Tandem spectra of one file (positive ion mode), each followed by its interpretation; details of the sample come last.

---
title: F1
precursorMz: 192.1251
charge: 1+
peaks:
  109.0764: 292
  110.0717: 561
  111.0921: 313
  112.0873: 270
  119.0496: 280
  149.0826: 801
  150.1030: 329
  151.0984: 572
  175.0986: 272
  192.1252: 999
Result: Tentative composition C9H14N5+. (p = 0.88). Eluted at 7.1 min.

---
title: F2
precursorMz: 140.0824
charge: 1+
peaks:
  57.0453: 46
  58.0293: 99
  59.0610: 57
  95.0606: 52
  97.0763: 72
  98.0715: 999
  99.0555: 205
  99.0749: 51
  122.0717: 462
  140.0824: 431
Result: Main product ions: 122.0717 C6H8N3+, 98.0715 C4H8N3+. C6H10N3O+; most likely C6H9N3O as [M+H]+. No structure assigned. Class: Organonitrogen compounds. (p = 0.95). Eluted at 7.1 min.

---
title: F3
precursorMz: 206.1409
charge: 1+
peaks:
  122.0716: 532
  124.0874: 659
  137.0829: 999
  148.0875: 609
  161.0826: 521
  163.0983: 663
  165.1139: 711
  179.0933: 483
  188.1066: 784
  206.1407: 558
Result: Ion formula C10H16N5+; adduct and structure open. Another ion of the same compound would help confirm this. (p = 0.91). Eluted at 7.0 min.

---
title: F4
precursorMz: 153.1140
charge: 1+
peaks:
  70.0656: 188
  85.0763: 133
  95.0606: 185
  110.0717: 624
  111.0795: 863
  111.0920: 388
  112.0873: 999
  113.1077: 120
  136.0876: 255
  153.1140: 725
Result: Ion formula C7H13N4+; adduct and structure open. (p = 1.00). Eluted at 7.1 min.

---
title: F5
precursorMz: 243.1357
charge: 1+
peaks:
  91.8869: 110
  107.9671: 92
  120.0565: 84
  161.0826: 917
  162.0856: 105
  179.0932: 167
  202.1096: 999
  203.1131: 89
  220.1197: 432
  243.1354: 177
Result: Ion formula C12H15N6+; adduct and structure open. Another ion of the same compound would help confirm this. (p = 0.97). Eluted at 7.1 min.

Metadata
Acquired on: Q Exactive
Run type: blank
Method: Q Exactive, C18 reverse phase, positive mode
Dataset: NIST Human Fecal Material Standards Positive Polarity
